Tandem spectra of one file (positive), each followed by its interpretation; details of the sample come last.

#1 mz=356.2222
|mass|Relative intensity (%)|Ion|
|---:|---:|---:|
|356.224|100|precursor|
|338.212|25|C22H28NO2+ (loss of H2O)|
|320.201|29|C22H26NO+ (loss of 2 H2O)|
|315.196|9|C20H27O3+ (loss of C2H3N)|
|302.190|5||
|297.185|8|C20H25O2+ (loss of C2H5NO)|
|294.222|33|C21H28N+ (loss of CH2O3)|
|262.159|5||
|251.164|5||
|233.153|13||
|192.115|15|C12H16O2+•|
|163.076|10|C10H11O2+|
|119.086|7|C9H11+|
|95.086|5|C7H11+|
Identity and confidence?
The ion is C22H30NO3+. Confidence 0.99. RT 547 s.

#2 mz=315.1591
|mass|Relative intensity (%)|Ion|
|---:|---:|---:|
|315.159|100|precursor|
|297.185|34||
|297.149|37|C19H21O3+ (loss of H2O)|
|269.154|32|C18H21O2+ (loss of CH2O2)|
|255.175|15||
|255.138|24|C17H19O2+ (loss of C2H4O2)|
|241.123|17|C16H17O2+ (loss of C3H6O2)|
|213.128|17|C15H17O+|
|209.133|16|C16H17+|
|195.117|16|C15H15+|
|171.117|20|C13H15+|
|159.117|17|C12H15+|
|145.101|19||
|81.070|15|C6H9+|
Best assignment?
The ion is C19H23O4+. Confidence 1.00. RT 531 s.

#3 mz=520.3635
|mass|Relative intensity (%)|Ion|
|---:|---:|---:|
|520.364|13|precursor|
|184.073|100|C9H12O4+•|
|125.000|6||
|86.097|13|C5H12N+|
Best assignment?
The ion is best explained as C30H50NO6+. RT 596 s.

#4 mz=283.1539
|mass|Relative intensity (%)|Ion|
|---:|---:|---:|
|283.154|23|precursor|
|265.143|26||
|247.133|22|C15H19O3+ (loss of 2 H2O)|
|237.148|29||
|219.138|100|C14H19O2+ (loss of CH2O2 + H2O)|
|201.128|24|C14H17O+ (loss of CH6O4)|
|175.148|24||
|173.133|59|C13H17+|
|159.117|14|C12H15+|
|133.101|30|C10H13+|
|121.102|32|C9H13+|
|119.086|15|C9H11+|
|105.070|25|C8H9+|
|99.045|18||
Identity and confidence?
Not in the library, but it fragments like Burrodin (C=C1C(=O)OC2CC(C)C3C(O)CC(=O)C3(C)CC12) offset by +18.0106 = +H2O. That gives C15H23O5+. Treat the relationship as a lead only. RT 502 s.

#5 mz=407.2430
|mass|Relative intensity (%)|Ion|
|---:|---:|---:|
|375.219|11||
|357.207|100|C22H29O4+ (loss of CH6O2)|
|339.195|13||
|329.211|34|C21H29O3+ (loss of C2H6O3)|
|301.180|56|C19H25O3+|
|287.128|27||
|231.102|13|C14H15O3+|
|213.127|9|C15H17O+|
|185.133|9|C14H17+|
|159.117|11|C12H15+|
|157.102|9||
|145.102|10||
|121.101|9|C9H13+|
|107.086|11|C8H11+|
What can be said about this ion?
Ion C23H35O6+, likely [M+H]+ of C23H34O6; structure open. Confidence 0.90. RT 595 s.

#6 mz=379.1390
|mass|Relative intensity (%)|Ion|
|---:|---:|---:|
|379.141|100|precursor|
|361.169|51||
|361.131|82||
|343.156|38||
|343.118|45|C19H19O6+ (loss of 2 H2O)|
|333.135|54|C18H21O6+ (loss of CH2O2)|
|315.160|43||
|315.124|85|C18H19O5+ (loss of CH2O2 + H2O)|
|297.149|36||
|297.113|37|C18H17O4+ (loss of CH6O4)|
|287.129|49|C17H19O4+ (loss of C2H4O4)|
|269.118|55|C17H17O3+|
|241.122|45|C16H17O2+|
|227.107|45|C15H15O2+|
Best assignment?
The ion is C19H23O8+. Confidence 0.98. RT 267 s.

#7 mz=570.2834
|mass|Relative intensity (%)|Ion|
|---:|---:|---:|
|385.274|100|C25H37O3+|
|145.101|8||
|133.101|9|C10H13+|
|131.086|12|C10H11+|
|121.102|7|C9H13+|
|119.086|13|C9H11+|
|117.070|11|C9H9+|
|107.086|12|C8H11+|
|105.070|17|C8H9+|
|95.086|14|C7H11+|
|93.070|22|C7H9+|
|91.055|22|C7H7+|
|81.071|18||
|79.055|20||
Identity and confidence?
LPS 22:6, C28H44NO9P, [M+H]+ (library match). (lysophosphatidylserine). RT 592 s.

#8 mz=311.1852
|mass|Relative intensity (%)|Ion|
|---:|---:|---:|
|311.189|13|precursor|
|293.175|89|C17H25O4+ (loss of H2O)|
|265.180|100|C16H25O3+ (loss of CH2O2)|
|237.112|13||
|209.117|20||
|167.107|50|C10H15O2+|
|139.112|12|C9H15O+|
|121.101|6|C9H13+|
|99.081|4||
What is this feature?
Level 3: related to the [M+H]+ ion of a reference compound, CC(C(=O)O)=C1CCC2(C)CCC(O)C(C)C2C1=O, with +C2H4O (+44.0262 Da). So [M+H]+ of C17H26O5. Treat the relationship as a lead only. RT 507 s.

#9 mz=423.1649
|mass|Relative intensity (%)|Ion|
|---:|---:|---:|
|423.167|100|precursor|
|405.156|75|C21H25O8+ (loss of H2O)|
|387.142|76||
|377.162|45||
|369.132|43||
|359.150|81|C20H23O6+ (loss of CH2O2 + H2O)|
|345.135|43|C19H21O6+ (loss of C2H6O3)|
|341.139|83|C20H21O5+ (loss of CH6O4)|
|323.128|42||
|313.144|66|C19H21O4+|
|299.128|54|C18H19O4+|
|295.133|50|C19H19O3+|
|253.123|46|C17H17O2+|
|109.065|43|C7H9O+|
Annotation?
Ion C21H27O9+, likely [M+H]+ of C21H26O9; structure open. Class: Prenol lipids. Confidence 0.93. RT 286 s.

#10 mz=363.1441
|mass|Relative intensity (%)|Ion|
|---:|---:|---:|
|363.144|100|precursor|
|345.171|48||
|345.134|57|C19H21O6+ (loss of H2O)|
|327.160|38||
|327.122|30||
|317.176|32||
|317.139|47|C18H21O5+ (loss of CH2O2)|
|299.165|47||
|299.128|49|C18H19O4+ (loss of CH2O2 + H2O)|
|271.134|35|C17H19O3+ (loss of C2H4O4)|
|257.117|32|C16H17O3+|
|253.123|30|C17H17O2+|
|183.117|31|C14H15+|
|171.117|31|C13H15+|
Best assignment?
The ion is C19H23O7+. Confidence 0.99. RT 331 s.

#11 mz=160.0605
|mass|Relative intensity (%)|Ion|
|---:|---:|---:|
|160.061|10|precursor|
|142.086|5||
|142.050|32|C6H8NO3+ (loss of H2O)|
|118.050|100|C4H8NO3+ (loss of C2H2O)|
|114.055|7|C5H8NO2+ (loss of CH2O2)|
|113.964|8||
|101.060|12|C5H9O2+ (loss of CHNO2)|
|100.076|5||
|100.040|53|C4H6NO2+ (loss of C2H4O2)|
|98.061|7|C5H8NO+ (loss of CH2O3)|
|96.045|6|C5H6NO+ (loss of CH2O2 + H2O)|
|86.061|8|C4H8NO+ (loss of C2H2O3)|
|84.045|5|C4H6NO+ (loss of C2H4O3)|
|82.029|4|C4H4NO+ (loss of C2H6O3)|
What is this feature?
The ion is C6H10NO4+. Confidence 1.00. RT 51 s.

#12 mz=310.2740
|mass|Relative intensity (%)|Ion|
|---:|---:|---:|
|293.175|37||
|292.264|62|C19H34NO+ (loss of H2O)|
|275.166|25||
|233.155|22||
|159.117|33|C12H15+|
|145.101|32||
|133.101|22|C10H13+|
|117.055|80||
|109.102|55|C8H13+|
|107.086|27|C8H11+|
|105.070|24|C8H9+|
|95.086|60|C7H11+|
|86.061|50|C4H8NO+|
|81.071|100|C6H9+|
Which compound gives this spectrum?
The ion is C19H36NO2+. Confidence 1.00. RT 578 s.

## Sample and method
Source given for the study: environmental samples
Instrument: Q Exactive
Preparation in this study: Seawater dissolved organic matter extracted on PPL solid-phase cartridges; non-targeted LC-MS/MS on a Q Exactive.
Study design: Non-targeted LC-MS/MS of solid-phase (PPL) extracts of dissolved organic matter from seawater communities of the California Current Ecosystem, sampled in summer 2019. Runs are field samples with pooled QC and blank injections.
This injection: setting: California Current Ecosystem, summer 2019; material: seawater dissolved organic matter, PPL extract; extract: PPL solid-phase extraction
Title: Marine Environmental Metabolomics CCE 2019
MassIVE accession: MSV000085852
